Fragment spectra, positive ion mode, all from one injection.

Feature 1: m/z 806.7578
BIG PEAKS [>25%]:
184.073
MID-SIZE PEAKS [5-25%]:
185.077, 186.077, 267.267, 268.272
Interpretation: Not annotated. Elutes at 71.0 min.

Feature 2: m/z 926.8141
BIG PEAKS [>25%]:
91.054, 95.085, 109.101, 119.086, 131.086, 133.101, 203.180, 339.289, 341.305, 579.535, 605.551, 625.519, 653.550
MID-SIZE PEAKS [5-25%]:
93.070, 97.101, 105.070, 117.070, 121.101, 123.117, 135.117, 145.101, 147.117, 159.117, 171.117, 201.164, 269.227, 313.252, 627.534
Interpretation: Level 3: TG 56:5 | C59H104O6 | [M+NH4]+. Elutes at 71.2 min.
Peak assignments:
  91.054: C7H7+
  93.070: C7H9+
  95.085: C7H11+
  97.101: C7H13+
  105.070: C8H9+
  109.101: C8H13+
  117.070: C9H9+
  119.086: C9H11+
  121.101: C9H13+
  123.117: C9H15+
  131.086: C10H11+
  133.101: C10H13+
  135.117: C10H15+
  145.101: C11H13+
  147.117: C11H15+
  159.117: C12H15+
  171.117: C13H15+
  201.164: C15H21+
  203.180: C15H23+
  269.227: C20H29+
  313.252: C22H33O+
  339.289: C21H39O3+
  341.305: C21H41O3+
  579.535: C37H71O4+
  605.551: C39H73O4+
  625.519: C41H69O4+
  627.534: C41H71O4+
  653.550: C43H73O4+

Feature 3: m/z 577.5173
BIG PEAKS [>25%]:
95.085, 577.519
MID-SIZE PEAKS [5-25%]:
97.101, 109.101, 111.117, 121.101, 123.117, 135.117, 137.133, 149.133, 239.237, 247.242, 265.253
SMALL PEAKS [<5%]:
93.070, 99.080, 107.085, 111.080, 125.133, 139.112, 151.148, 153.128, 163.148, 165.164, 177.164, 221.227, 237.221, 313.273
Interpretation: Ion formula C37H69O4+; adduct and structure open. Likely class: Glycerolipids. (p = 1.00). Elutes at 71.3 min.
Peak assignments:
  93.070: C7H9+
  95.085: C7H11+
  97.101: C7H13+
  107.085: C8H11+
  109.101: C8H13+
  111.117: C8H15+
  121.101: C9H13+
  123.117: C9H15+
  125.133: C9H17+
  135.117: C10H15+
  137.133: C10H17+
  139.112: C9H15O+
  149.133: C11H17+
  151.148: C11H19+
  153.128: C10H17O+
  163.148: C12H19+
  165.164: C12H21+
  221.227: C16H29+
  239.237: C16H31O+
  247.242: C18H31+
  265.253: C18H33O+
  577.519: C37H69O4+ precursor

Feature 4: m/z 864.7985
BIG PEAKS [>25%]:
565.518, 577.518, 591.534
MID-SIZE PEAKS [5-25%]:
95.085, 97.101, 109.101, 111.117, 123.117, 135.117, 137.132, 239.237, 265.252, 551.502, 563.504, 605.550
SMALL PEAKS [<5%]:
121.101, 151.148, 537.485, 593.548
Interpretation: triacylglycerol; TG 51:1; C54H102O6; [M+NH4]+. Sum composition; the individual chains are not resolved. Elutes at 71.4 min.
Peak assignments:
  95.085: C7H11+
  97.101: C7H13+
  109.101: C8H13+
  111.117: C8H15+
  121.101: C9H13+
  123.117: C9H15+
  135.117: C10H15+
  137.132: C10H17+
  239.237: C16H31O+
  265.252: C18H33O+
  551.502: C35H67O4+
  563.504: C36H67O4+
  565.518: C36H69O4+
  577.518: C37H69O4+
  591.534: C38H71O4+
  605.550: C39H73O4+

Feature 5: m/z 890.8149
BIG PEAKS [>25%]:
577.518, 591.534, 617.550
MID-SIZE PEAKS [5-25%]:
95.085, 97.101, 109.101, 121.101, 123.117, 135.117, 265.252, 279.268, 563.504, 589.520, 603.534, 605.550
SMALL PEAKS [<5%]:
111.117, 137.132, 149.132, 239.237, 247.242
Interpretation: triacylglycerol; TG 53:2; C56H104O6; [M+NH4]+. Only the total of carbons and double bonds is known. Elutes at 71.5 min.
Peak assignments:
  95.085: C7H11+
  97.101: C7H13+
  109.101: C8H13+
  111.117: C8H15+
  121.101: C9H13+
  123.117: C9H15+
  135.117: C10H15+
  239.237: C16H31O+
  247.242: C18H31+
  265.252: C18H33O+
  279.268: C19H35O+
  563.504: C36H67O4+
  577.518: C37H69O4+
  589.520: C38H69O4+
  591.534: C38H71O4+
  603.534: C39H71O4+
  605.550: C39H73O4+
  617.550: C40H73O4+

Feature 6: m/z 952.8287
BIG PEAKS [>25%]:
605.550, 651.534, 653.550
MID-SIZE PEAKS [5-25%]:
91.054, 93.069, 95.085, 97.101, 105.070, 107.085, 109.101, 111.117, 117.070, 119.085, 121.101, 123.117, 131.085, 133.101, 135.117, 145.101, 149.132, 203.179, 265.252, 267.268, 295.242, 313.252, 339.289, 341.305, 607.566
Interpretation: Level 3: TG 58:6 | C61H106O6 | [M+NH4]+. Elutes at 71.5 min.
Peak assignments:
  91.054: C7H7+
  93.069: C7H9+
  95.085: C7H11+
  97.101: C7H13+
  105.070: C8H9+
  107.085: C8H11+
  109.101: C8H13+
  111.117: C8H15+
  117.070: C9H9+
  119.085: C9H11+
  121.101: C9H13+
  123.117: C9H15+
  131.085: C10H11+
  133.101: C10H13+
  135.117: C10H15+
  145.101: C11H13+
  149.132: C11H17+
  203.179: C15H23+
  265.252: C18H33O+
  267.268: C18H35O+
  295.242: C22H31+
  313.252: C22H33O+
  339.289: C21H39O3+
  341.305: C21H41O3+
  605.550: C39H73O4+
  607.566: C39H75O4+
  651.534: C43H71O4+
  653.550: C43H73O4+

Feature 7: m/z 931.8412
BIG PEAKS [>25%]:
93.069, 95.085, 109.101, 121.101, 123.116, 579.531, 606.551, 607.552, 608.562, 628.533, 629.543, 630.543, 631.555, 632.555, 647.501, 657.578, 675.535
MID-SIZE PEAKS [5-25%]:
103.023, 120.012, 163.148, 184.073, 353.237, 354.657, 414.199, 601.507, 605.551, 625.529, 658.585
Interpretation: Ion formula C58H111N2O6+; adduct and structure open. Another ion of the same compound would help confirm this. (p = 0.98). Elutes at 71.5 min.
Peak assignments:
  93.069: C7H9+
  95.085: C7H11+
  109.101: C8H13+
  121.101: C9H13+
  123.116: C9H15+
  163.148: C12H19+
  184.073: C9H12O4+•
  601.507: C38H67NO4+•
  605.551: C39H73O4+
  608.562: C38H74NO4+
  630.543: C40H72NO4+
  631.555: C40H73NO4+•

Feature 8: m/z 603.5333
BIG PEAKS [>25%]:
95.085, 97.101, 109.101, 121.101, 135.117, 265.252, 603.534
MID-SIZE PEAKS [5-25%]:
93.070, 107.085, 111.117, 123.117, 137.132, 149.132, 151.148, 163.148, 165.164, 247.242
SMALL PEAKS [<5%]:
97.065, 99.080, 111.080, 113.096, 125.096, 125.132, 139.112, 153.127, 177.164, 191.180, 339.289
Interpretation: Ion formula C39H71O4+; adduct and structure open. (p = 1.00). Elutes at 71.6 min.
Peak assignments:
  93.070: C7H9+
  95.085: C7H11+
  97.065: C6H9O+
  97.101: C7H13+
  99.080: C6H11O+
  107.085: C8H11+
  109.101: C8H13+
  111.080: C7H11O+
  111.117: C8H15+
  113.096: C7H13O+
  121.101: C9H13+
  123.117: C9H15+
  125.096: C8H13O+
  125.132: C9H17+
  135.117: C10H15+
  137.132: C10H17+
  139.112: C9H15O+
  149.132: C11H17+
  151.148: C11H19+
  153.127: C10H17O+
  163.148: C12H19+
  165.164: C12H21+
  177.164: C13H21+
  191.180: C14H23+
  247.242: C18H31+
  265.252: C18H33O+
  339.289: C21H39O3+
  603.534: C39H71O4+ precursor

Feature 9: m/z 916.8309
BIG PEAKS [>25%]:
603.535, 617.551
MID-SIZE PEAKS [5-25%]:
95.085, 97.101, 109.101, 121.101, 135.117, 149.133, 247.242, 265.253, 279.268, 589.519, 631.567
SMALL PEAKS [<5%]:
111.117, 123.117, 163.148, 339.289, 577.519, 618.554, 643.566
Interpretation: triacylglycerol; TG 55:3; C58H106O6; [M+NH4]+. Elutes at 71.6 min.
Peak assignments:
  95.085: C7H11+
  97.101: C7H13+
  109.101: C8H13+
  111.117: C8H15+
  121.101: C9H13+
  123.117: C9H15+
  135.117: C10H15+
  149.133: C11H17+
  247.242: C18H31+
  265.253: C18H33O+
  279.268: C19H35O+
  339.289: C21H39O3+
  577.519: C37H69O4+
  589.519: C38H69O4+
  603.535: C39H71O4+
  617.551: C40H73O4+
  631.567: C41H75O4+
  643.566: C42H75O4+

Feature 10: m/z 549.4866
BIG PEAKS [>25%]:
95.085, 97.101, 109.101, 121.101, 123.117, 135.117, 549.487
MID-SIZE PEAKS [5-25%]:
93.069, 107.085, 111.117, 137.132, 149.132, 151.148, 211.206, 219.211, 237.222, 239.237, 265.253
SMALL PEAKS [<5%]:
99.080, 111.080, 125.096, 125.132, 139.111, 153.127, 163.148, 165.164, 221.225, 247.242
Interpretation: Ion formula C35H65O4+; adduct and structure open. (p = 0.99). Elutes at 71.7 min.
Peak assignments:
  93.069: C7H9+
  95.085: C7H11+
  97.101: C7H13+
  107.085: C8H11+
  109.101: C8H13+
  111.080: C7H11O+
  111.117: C8H15+
  121.101: C9H13+
  123.117: C9H15+
  125.096: C8H13O+
  125.132: C9H17+
  135.117: C10H15+
  137.132: C10H17+
  139.111: C9H15O+
  149.132: C11H17+
  151.148: C11H19+
  153.127: C10H17O+
  163.148: C12H19+
  165.164: C12H21+
  211.206: C14H27O+
  219.211: C16H27+
  237.222: C16H29O+
  239.237: C16H31O+
  247.242: C18H31+
  265.253: C18H33O+
  549.487: C35H65O4+ precursor

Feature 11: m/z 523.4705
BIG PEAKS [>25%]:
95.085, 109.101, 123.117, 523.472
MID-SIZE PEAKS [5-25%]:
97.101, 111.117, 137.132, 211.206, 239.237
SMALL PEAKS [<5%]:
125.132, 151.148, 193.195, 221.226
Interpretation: Ion formula C33H63O4+; adduct and structure open. Likely class: Glycerolipids. (p = 0.96). Elutes at 71.7 min.
Peak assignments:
  95.085: C7H11+
  97.101: C7H13+
  109.101: C8H13+
  111.117: C8H15+
  123.117: C9H15+
  137.132: C10H17+
  151.148: C11H19+
  193.195: C14H25+
  211.206: C14H27O+
  221.226: C16H29+
  239.237: C16H31O+
  523.472: C33H63O4+ precursor

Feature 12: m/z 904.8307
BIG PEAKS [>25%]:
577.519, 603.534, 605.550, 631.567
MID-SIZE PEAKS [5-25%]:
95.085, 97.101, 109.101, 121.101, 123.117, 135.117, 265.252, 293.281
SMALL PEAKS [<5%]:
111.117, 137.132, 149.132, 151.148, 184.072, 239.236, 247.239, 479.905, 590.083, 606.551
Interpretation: triacylglycerol; TG 54:2; C57H106O6; [M+NH4]+. Only the total of carbons and double bonds is known. Elutes at 71.7 min.
Peak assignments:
  95.085: C7H11+
  97.101: C7H13+
  109.101: C8H13+
  121.101: C9H13+
  123.117: C9H15+
  135.117: C10H15+
  137.132: C10H17+
  265.252: C18H33O+
  577.519: C37H69O4+
  603.534: C39H71O4+
  605.550: C39H73O4+
  631.567: C41H75O4+

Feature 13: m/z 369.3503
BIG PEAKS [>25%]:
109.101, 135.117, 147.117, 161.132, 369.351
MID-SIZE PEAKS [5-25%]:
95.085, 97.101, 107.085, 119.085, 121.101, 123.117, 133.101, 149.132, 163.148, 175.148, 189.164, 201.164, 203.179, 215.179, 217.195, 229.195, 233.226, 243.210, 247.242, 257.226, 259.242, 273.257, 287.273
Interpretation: Ion formula C27H45+; adduct and structure open. (p = 1.00). Elutes at 72.1 min.
Peak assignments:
  95.085: C7H11+
  97.101: C7H13+
  107.085: C8H11+
  109.101: C8H13+
  119.085: C9H11+
  121.101: C9H13+
  123.117: C9H15+
  133.101: C10H13+
  135.117: C10H15+
  147.117: C11H15+
  149.132: C11H17+
  161.132: C12H17+
  163.148: C12H19+
  175.148: C13H19+
  189.164: C14H21+
  201.164: C15H21+
  203.179: C15H23+
  215.179: C16H23+
  217.195: C16H25+
  229.195: C17H25+
  233.226: C17H29+
  243.210: C18H27+
  247.242: C18H31+
  257.226: C19H29+
  259.242: C19H31+
  273.257: C20H33+ (loss of C7H12)
  287.273: C21H35+ (loss of C6H10)
  369.351: C27H45+ precursor

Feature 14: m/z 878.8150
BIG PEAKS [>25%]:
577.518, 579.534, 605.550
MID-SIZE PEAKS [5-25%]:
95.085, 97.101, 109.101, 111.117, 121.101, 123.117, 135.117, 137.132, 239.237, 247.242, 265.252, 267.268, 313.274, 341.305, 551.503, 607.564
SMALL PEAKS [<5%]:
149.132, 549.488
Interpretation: Level 3: TG 52:1 | C55H104O6 | [M+NH4]+. Sum composition; the individual chains are not resolved. Elutes at 72.1 min.
Peak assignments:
  95.085: C7H11+
  97.101: C7H13+
  109.101: C8H13+
  111.117: C8H15+
  121.101: C9H13+
  123.117: C9H15+
  135.117: C10H15+
  137.132: C10H17+
  239.237: C16H31O+
  247.242: C18H31+
  265.252: C18H33O+
  267.268: C18H35O+
  313.274: C19H37O3+
  341.305: C21H41O3+
  549.488: C35H65O4+
  551.503: C35H67O4+
  577.518: C37H69O4+
  579.534: C37H71O4+
  605.550: C39H73O4+
  607.564: C39H75O4+

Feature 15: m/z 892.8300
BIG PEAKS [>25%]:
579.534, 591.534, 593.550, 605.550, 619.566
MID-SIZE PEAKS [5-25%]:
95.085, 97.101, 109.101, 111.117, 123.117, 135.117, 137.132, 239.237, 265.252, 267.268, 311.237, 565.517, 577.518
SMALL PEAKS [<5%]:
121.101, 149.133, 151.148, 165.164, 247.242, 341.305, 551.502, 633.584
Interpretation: [M+NH4]+ of TG 53:1, C56H106O6 (rule-based lipid annotation). Only the total of carbons and double bonds is known. Elutes at 72.1 min.
Peak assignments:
  95.085: C7H11+
  97.101: C7H13+
  109.101: C8H13+
  111.117: C8H15+
  121.101: C9H13+
  123.117: C9H15+
  135.117: C10H15+
  137.132: C10H17+
  149.133: C11H17+
  239.237: C16H31O+
  265.252: C18H33O+
  267.268: C18H35O+
  311.237: C22H31O+
  565.517: C36H69O4+
  577.518: C37H69O4+
  579.534: C37H71O4+
  591.534: C38H71O4+
  593.550: C38H73O4+
  605.550: C39H73O4+
  619.566: C40H75O4+

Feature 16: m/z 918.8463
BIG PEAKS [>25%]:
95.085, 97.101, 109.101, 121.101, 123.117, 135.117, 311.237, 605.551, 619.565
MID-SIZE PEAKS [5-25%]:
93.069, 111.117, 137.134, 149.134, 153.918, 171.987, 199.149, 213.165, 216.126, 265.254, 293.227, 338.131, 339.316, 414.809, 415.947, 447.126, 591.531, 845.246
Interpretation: Ion formula probably C58H112NO6+. Elutes at 72.1 min.
Peak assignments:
  93.069: C7H9+
  95.085: C7H11+
  97.101: C7H13+
  109.101: C8H13+
  111.117: C8H15+
  121.101: C9H13+
  123.117: C9H15+
  135.117: C10H15+
  199.149: C15H19+
  293.227: C22H29+
  311.237: C22H31O+
  605.551: C39H73O4+
  619.565: C40H75O4+

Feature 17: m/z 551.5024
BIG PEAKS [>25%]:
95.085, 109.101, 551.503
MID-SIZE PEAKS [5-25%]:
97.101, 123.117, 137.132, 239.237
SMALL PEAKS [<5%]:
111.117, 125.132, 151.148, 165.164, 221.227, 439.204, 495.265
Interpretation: Ion formula C35H67O4+; adduct and structure open. (p = 1.00). Elutes at 72.1 min.
Peak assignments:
  95.085: C7H11+
  97.101: C7H13+
  109.101: C8H13+
  111.117: C8H15+
  123.117: C9H15+
  125.132: C9H17+
  137.132: C10H17+
  151.148: C11H19+
  165.164: C12H21+
  221.227: C16H29+
  239.237: C16H31O+
  551.503: C35H67O4+ precursor

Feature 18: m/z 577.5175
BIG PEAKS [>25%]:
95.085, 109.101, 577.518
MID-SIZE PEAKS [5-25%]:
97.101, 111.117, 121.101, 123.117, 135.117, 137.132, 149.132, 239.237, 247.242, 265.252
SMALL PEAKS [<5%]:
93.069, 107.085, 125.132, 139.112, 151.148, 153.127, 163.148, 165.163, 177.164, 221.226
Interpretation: Ion formula C37H69O4+; adduct and structure open. (p = 1.00). Elutes at 72.3 min.
Peak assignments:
  93.069: C7H9+
  95.085: C7H11+
  97.101: C7H13+
  107.085: C8H11+
  109.101: C8H13+
  111.117: C8H15+
  121.101: C9H13+
  123.117: C9H15+
  125.132: C9H17+
  135.117: C10H15+
  137.132: C10H17+
  149.132: C11H17+
  151.148: C11H19+
  153.127: C10H17O+
  163.148: C12H19+
  165.163: C12H21+
  221.226: C16H29+
  239.237: C16H31O+
  247.242: C18H31+
  265.252: C18H33O+
  577.518: C37H69O4+ precursor

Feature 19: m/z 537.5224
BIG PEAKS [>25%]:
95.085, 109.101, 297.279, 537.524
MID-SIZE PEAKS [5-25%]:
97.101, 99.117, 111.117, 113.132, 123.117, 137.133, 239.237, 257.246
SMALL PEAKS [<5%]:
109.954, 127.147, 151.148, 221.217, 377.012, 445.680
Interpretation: Formula only (level 4): C35H68O3, [M+H]+. Elutes at 72.4 min.
Peak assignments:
  95.085: C7H11+
  97.101: C7H13+
  99.117: C7H15+
  109.101: C8H13+
  111.117: C8H15+
  113.132: C8H17+
  123.117: C9H15+
  127.147: C9H19+
  137.133: C10H17+
  151.148: C11H19+
  239.237: C16H31O+
  257.246: C16H33O2+
  297.279: C19H37O2+
  537.524: C35H69O3+ precursor

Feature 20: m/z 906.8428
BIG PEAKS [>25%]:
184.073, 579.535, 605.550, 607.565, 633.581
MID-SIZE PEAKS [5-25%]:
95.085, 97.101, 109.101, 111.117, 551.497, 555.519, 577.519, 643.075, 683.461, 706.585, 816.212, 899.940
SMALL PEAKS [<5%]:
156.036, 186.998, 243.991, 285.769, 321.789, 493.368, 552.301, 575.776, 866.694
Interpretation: triacylglycerol; TG 54:1; C57H108O6; [M+NH4]+. Elutes at 72.4 min.
Peak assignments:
  95.085: C7H11+
  97.101: C7H13+
  109.101: C8H13+
  111.117: C8H15+
  577.519: C37H69O4+
  579.535: C37H71O4+
  605.550: C39H73O4+
  607.565: C39H75O4+
  633.581: C41H77O4+

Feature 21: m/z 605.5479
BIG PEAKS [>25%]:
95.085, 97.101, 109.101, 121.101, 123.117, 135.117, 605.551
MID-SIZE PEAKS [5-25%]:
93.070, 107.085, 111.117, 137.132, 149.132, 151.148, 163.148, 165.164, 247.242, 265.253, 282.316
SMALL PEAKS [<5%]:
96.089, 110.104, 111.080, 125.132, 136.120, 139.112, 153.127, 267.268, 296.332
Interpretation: Ion formula C39H73O4+; adduct and structure open. Likely class: Glycerolipids. (p = 0.96). Elutes at 72.5 min.
Peak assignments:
  93.070: C7H9+
  95.085: C7H11+
  97.101: C7H13+
  107.085: C8H11+
  109.101: C8H13+
  111.117: C8H15+
  121.101: C9H13+
  123.117: C9H15+
  135.117: C10H15+
  137.132: C10H17+
  149.132: C11H17+
  151.148: C11H19+
  163.148: C12H19+
  165.164: C12H21+
  247.242: C18H31+
  265.253: C18H33O+
  605.551: C39H73O4+ precursor

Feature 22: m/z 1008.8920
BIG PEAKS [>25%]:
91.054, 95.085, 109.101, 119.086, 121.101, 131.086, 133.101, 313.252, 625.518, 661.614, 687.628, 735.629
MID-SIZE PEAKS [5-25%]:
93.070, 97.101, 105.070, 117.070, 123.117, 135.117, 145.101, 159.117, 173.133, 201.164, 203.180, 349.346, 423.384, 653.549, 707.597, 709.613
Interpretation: Level 3: TG 62:6 | C65H114O6 | [M+NH4]+. Elutes at 72.5 min.
Peak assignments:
  91.054: C7H7+
  93.070: C7H9+
  95.085: C7H11+
  97.101: C7H13+
  105.070: C8H9+
  109.101: C8H13+
  117.070: C9H9+
  119.086: C9H11+
  121.101: C9H13+
  123.117: C9H15+
  131.086: C10H11+
  133.101: C10H13+
  135.117: C10H15+
  145.101: C11H13+
  159.117: C12H15+
  173.133: C13H17+
  201.164: C15H21+
  203.180: C15H23+
  313.252: C22H33O+
  349.346: C24H45O+
  423.384: C27H51O3+
  625.518: C41H69O4+
  653.549: C43H73O4+
  661.614: C43H81O4+
  687.628: C45H83O4+
  707.597: C47H79O4+
  709.613: C47H81O4+
  735.629: C49H83O4+

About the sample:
Species: Homo sapiens
Instrument: LTQ Orbitrap Velos
Run details: time: 3 hours; method: lipidomics, positive mode; treatment: mock infection; material: Calu-3 2B4 cells
Title: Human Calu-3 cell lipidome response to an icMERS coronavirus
